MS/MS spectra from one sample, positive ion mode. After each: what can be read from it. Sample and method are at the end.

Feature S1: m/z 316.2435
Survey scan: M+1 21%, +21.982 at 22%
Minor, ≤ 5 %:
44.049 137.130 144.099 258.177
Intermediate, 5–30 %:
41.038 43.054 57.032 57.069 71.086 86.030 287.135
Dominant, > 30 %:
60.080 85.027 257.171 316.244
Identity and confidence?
Ion formula C17H34NO4+; adduct and structure open. Likely class: Fatty Acyls. Confidence 0.99. It comes off at 9.3 min. CE 20.

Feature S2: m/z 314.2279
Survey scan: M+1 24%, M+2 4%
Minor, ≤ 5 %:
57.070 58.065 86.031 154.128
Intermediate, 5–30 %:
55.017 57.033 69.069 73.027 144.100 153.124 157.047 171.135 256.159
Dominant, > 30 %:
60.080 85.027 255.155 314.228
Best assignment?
Ion formula C17H32NO4+; adduct and structure open. Confidence 0.97. It comes off at 9.1 min. CE 20.

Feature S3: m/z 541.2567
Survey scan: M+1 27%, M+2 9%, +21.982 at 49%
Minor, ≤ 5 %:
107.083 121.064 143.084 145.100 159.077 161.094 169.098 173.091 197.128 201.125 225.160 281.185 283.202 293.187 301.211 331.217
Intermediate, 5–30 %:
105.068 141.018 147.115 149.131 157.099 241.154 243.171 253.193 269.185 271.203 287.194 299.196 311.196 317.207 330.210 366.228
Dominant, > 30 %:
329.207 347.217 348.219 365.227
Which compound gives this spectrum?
C27H41O11+; most likely C27H40O11 as [M+H]+. No structure assigned. Confidence 0.95. It comes off at 9.2 min. CE 20.
Candidates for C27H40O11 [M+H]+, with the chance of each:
- CC12CCC(OC3OC(C(=O)O)C(O)C(O)C3O)CC1CCC1C2C(=O)CC2(C)C1CCC2(O)C(=O)CO (0.39)
- CC12CCC(O)CC1CCC1C2C(=O)CC2(C)C1CCC2(O)C(=O)COC1OC(C(=O)O)C(O)C(O)C1O (0.25)
- none of these (0.36)

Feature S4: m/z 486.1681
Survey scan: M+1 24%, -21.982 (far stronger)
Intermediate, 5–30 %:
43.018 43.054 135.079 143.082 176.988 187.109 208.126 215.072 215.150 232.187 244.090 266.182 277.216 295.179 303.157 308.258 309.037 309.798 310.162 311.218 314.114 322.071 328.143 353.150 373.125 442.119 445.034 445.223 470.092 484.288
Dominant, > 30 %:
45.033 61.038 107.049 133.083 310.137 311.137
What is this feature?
C23H29NNaO9+; most likely C23H29NO9 as [M+Na]+. No structure assigned. Another ion of the same compound would help confirm this. Confidence 0.91. It comes off at 9.1 min. CE 20.

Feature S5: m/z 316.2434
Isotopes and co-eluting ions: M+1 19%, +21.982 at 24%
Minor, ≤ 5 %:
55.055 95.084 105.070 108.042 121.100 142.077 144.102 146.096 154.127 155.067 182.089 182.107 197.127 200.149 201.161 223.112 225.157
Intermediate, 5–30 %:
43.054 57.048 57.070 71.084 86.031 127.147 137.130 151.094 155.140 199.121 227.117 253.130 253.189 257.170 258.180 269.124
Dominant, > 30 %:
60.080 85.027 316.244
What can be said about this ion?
Ion formula C17H34NO4+; adduct and structure open. Likely class: Fatty Acyls. Confidence 0.99. It comes off at 9.3 min. CE 20.

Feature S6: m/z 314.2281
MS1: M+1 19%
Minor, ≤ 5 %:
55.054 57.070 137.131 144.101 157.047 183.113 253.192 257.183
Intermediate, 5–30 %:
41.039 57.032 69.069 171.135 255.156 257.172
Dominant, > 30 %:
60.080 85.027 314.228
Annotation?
Ion formula C17H32NO4+; adduct and structure open. Likely class: Fatty Acyls. Confidence 0.97. It comes off at 9.3 min. CE 20.

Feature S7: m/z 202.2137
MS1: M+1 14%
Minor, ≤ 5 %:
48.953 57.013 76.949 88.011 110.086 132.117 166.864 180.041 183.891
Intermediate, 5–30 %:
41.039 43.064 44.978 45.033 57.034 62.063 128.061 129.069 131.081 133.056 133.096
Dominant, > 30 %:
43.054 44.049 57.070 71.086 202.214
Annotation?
C12H28NO+; most likely C12H27NO as [M+H]+. No structure assigned. Confidence 0.94. It comes off at 9.2 min. CE 20.

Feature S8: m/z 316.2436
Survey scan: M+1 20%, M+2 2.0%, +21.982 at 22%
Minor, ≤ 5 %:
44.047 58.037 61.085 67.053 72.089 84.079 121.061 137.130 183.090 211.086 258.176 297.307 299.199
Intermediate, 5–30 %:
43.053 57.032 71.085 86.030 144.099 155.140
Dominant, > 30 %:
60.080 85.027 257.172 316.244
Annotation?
Ion formula C17H34NO4+; adduct and structure open. Likely class: Fatty Acyls. Confidence 0.99. It comes off at 9.3 min. CE 20.

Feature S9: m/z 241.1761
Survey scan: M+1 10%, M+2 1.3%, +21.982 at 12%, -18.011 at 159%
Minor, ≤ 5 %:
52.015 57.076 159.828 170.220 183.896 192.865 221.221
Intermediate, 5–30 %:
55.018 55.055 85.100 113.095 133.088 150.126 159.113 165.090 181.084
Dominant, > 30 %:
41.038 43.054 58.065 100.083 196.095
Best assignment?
Ion formula C14H25O3+; adduct and structure open. Another ion of the same compound would help confirm this. Confidence 0.90. It comes off at 9.1 min. CE 20.

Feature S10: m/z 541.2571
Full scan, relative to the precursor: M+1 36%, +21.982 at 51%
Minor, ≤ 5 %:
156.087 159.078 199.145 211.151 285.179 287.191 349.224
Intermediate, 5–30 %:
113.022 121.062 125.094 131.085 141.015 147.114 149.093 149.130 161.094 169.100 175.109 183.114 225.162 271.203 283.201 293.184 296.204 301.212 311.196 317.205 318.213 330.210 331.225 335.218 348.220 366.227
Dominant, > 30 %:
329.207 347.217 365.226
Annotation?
C27H41O11+; most likely C27H40O11 as [M+H]+. No structure assigned. Likely class: Steroids and steroid derivatives. Confidence 0.92. It comes off at 9.2 min. CE 20.
Candidates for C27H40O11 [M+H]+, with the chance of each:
- CC12CCC(OC3OC(C(=O)O)C(O)C(O)C3O)CC1CCC1C2C(=O)CC2(C)C1CCC2(O)C(=O)CO (0.39)
- CC12CCC(O)CC1CCC1C2C(=O)CC2(C)C1CCC2(O)C(=O)COC1OC(C(=O)O)C(O)C(O)C1O (0.25)
- none of these (0.36)

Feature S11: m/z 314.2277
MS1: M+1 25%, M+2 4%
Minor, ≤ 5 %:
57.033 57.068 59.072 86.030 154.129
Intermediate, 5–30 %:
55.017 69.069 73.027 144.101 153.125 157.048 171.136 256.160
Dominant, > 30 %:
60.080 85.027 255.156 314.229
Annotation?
Ion formula C17H32NO4+; adduct and structure open. Likely class: Fatty Acyls. Confidence 0.97. It comes off at 9.1 min. CE 20.

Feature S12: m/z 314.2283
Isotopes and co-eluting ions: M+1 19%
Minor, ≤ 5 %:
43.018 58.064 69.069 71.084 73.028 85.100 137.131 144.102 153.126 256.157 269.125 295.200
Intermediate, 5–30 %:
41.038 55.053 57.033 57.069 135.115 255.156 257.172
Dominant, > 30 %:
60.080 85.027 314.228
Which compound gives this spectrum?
Ion formula C17H32NO4+; adduct and structure open. Likely class: Fatty Acyls. Confidence 0.97. It comes off at 9.3 min. CE 20.

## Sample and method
Species: Homo sapiens
Acquired on: Bruker TIMS tof MS
Study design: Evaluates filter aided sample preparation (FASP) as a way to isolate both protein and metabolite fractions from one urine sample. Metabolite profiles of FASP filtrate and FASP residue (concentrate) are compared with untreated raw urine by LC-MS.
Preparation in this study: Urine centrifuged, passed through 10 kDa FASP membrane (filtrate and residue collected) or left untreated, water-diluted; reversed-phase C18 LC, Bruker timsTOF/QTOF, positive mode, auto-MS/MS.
Material: urine
Extract: FASP filtrate
Run details: chromatography: Reversed phase; Bruker Intensity Solo 1.8 C18-2 (2.1 × 100 mm 1.8 μm 90 Å); factor: Metabolite peak Area
Dataset: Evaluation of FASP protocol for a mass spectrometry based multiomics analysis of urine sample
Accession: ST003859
